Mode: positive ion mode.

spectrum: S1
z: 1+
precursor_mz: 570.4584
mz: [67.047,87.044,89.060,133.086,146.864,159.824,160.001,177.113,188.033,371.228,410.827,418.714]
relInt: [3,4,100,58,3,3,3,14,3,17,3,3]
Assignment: C29H64NO9+; most likely C29H60O9 as [M+NH4]+. No structure assigned. Class: Organooxygen compounds. Confidence 0.95. Eluted at 7.3 min.
Structure candidates for C29H60O9 [M+NH4]+, most likely first: CCCCCCCCCCCC(C)OCCOCCOCCOCCOCCOCCOCCOCCO 0.26; CCCCCCCCCCCCCOCCOCCOCCOCCOCCOCCOCCOCCO 0.14; CCCCCCCCCCC(CC)OCCOCCOCCOCCOCCOCCOCCOCCO (in silico) 0.04; CCCCCCC(CCCCCC)OCCOCCOCCOCCOCCOCCOCCOCCO (in silico) 0.03; none of these 0.53

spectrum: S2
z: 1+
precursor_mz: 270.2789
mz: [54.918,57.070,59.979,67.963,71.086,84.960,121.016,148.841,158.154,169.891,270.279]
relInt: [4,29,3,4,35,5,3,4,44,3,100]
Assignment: C17H36NO+; most likely C17H35NO as [M+H]+. No structure assigned. Confidence 0.96. Eluted at 7.8 min.
Structure candidates for C17H35NO [M+H]+, most likely first: N,N-bis(2-ethylhexyl)formamide, CCCCC(CC)CN(C=O)CC(CC)CCCC 0.28; N,N-dioctylformamide, CCCCCCCCN(C=O)CCCCCCCC 0.06; N-octylnonanamide, CCCCCCCCNC(=O)CCCCCCCC 0.04; none of these 0.62

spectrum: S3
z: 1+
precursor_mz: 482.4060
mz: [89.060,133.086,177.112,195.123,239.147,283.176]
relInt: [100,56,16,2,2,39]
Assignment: C25H56NO7+; most likely C25H52O7 as [M+NH4]+. No structure assigned. Class: Organooxygen compounds. Confidence 0.93. Eluted at 7.4 min.
Structure candidates for C25H52O7 [M+NH4]+, most likely first: CCCCCCCCCCCCCOCCOCCOCCOCCOCCOCCO 0.28; CCCCCCCCCCCC(C)OCCOCCOCCOCCOCCOCCO (in silico) 0.06; none of these 0.66

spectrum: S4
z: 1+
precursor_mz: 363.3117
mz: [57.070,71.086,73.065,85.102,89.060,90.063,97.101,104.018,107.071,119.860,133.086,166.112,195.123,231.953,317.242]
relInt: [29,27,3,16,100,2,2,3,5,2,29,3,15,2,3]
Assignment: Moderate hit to 3,6,9,12-Tetraoxatetracosan-1-ol, CCCCCCCCCCCCOCCOCCOCCOCCO; C20H42O5 as [M+H]+. The formula is firmer than the structure. Chain isomers are possible. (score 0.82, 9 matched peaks). Eluted at 7.1 min.

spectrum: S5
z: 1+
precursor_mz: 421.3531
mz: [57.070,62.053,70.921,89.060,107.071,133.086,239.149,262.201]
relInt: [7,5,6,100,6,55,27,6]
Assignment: Peaks explained: 239.149 C10H23O6+, 107.071 C4H11O3+, 57.070 C4H9+. C23H49O6+; most likely C23H48O6 as [M+H]+. No structure assigned. Class: Organooxygen compounds. Confidence 0.98. Eluted at 7.4 min.
Structure candidates for C23H48O6 [M+H]+, most likely first: 2-[2-[2-[2-(2-tridecoxyethoxy)ethoxy]ethoxy]ethoxy]ethanol, CCCCCCCCCCCCCOCCOCCOCCOCCOCCO 0.16; CCCCCCCCCCCC(C)OCCOCCOCCOCCOCCO (in silico) 0.08; none of these 0.76

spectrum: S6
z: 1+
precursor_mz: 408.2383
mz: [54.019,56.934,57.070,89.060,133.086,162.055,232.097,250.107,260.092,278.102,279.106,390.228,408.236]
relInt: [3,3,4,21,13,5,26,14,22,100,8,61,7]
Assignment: Main product ions: 390.228 C22H32NO5+, 278.102 C14H16NO5+, 232.097 C13H14NO3+. Tentative composition C22H34NO6+. Confidence 0.81. Eluted at 7.0 min.

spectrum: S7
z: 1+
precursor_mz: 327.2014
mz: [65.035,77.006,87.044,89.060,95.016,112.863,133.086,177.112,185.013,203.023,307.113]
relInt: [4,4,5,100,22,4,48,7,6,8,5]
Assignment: Main product ions: 177.112 C8H17O4+, 133.086 C6H13O3+, 89.060 C4H9O2+, 87.044 C4H7O2+. Best structure, with high confidence: heptaethylene glycol, OCCOCCOCCOCCOCCOCCOCCO (C14H30O8, [M+H]+). Class: Organooxygen compounds. Confidence 0.95. Eluted at 7.4 min.
Structure candidates for C14H30O8 [M+H]+, most likely first: heptaethylene glycol, OCCOCCOCCOCCOCCOCCOCCO 0.95; none of these 0.05

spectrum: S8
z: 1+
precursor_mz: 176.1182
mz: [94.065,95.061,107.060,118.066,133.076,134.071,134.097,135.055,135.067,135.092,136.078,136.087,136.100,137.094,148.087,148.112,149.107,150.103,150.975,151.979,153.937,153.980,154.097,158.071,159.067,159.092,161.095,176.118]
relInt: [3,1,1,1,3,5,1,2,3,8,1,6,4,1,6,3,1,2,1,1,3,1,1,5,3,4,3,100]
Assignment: Fragment formulas: 148.087 C8H10N3+, 136.087 C7H10N3+, 135.092 C8H11N2+, 134.071 C7H8N3+. Composition C10H14N3+; not identified further. Confidence 0.99. Eluted at 11.7 min.

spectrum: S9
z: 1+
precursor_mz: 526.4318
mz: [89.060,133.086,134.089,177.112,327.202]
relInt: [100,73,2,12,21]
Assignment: C27H60NO8+; most likely C27H56O8 as [M+NH4]+. No structure assigned. Class: Organooxygen compounds. Confidence 0.98. Eluted at 7.3 min.
Structure candidates for C27H56O8 [M+NH4]+, most likely first: CCCCCCCCCCCCCOCCOCCOCCOCCOCCOCCOCCO 0.19; CCCCCCCCCCCC(C)OCCOCCOCCOCCOCCOCCOCCO (in silico) 0.10; none of these 0.71

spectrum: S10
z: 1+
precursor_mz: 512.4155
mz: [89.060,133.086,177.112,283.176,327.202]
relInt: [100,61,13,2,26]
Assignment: Peaks explained: 327.202 C14H31O8+, 133.086 C6H13O3+, 89.060 C4H9O2+. C26H58NO8+; most likely C26H54O8 as [M+NH4]+. No structure assigned. Class: Organooxygen compounds. Confidence 0.96. Eluted at 7.0 min.
Structure candidates for C26H54O8 [M+NH4]+, most likely first: Dodecylheptaglycol, CCCCCCCCCCCCOCCOCCOCCOCCOCCOCCOCCO 0.30; CCCCCCCCCCC(C)OCCOCCOCCOCCOCCOCCOCCO (in silico) 0.05; none of these 0.65

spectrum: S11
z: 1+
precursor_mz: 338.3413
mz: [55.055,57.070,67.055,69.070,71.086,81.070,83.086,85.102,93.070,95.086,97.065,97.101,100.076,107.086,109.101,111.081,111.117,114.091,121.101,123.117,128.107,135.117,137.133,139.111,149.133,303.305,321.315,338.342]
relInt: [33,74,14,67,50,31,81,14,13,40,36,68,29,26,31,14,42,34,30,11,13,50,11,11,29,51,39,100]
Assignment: Assigned ions: 97.101 C7H13+, 83.086 C6H11+, 69.070 C5H9+, 57.070 C4H9+. Lipid FA 22:1 amide (C22H43NO, [M+H]+), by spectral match. Belongs to fatty acid amide. Eluted at 8.3 min.

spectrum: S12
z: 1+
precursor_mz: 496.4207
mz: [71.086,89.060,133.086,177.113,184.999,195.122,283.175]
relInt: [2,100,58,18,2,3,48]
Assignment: C26H58NO7+; most likely C26H54O7 as [M+NH4]+. No structure assigned. Class: Organooxygen compounds. Confidence 0.92. Eluted at 7.8 min.
Structure candidates for C26H54O7 [M+NH4]+, most likely first: 3,6,9,12,15,18-Hexaoxadotriacontan-1-ol, CCCCCCCCCCCCCCOCCOCCOCCOCCOCCOCCO 0.30; CCCCCCCCCCCCC(C)OCCOCCOCCOCCOCCOCCO (in silico) 0.07; none of these 0.63

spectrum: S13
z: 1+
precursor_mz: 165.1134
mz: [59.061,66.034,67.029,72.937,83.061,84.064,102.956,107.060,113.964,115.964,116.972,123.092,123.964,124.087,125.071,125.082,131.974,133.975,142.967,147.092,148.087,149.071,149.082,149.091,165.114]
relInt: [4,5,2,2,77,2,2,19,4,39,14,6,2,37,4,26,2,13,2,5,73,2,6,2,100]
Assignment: Composition C8H13N4+; not identified further. Confidence 1.00. Eluted at 11.8 min.

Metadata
Mass spectrometer: Q Exactive
This injection: run type: blank; method: reverse phase C18, positive ESI, Q Exactive
Title: ABX 3D Mouse Plates 1-16
Keywords: 3DMouse
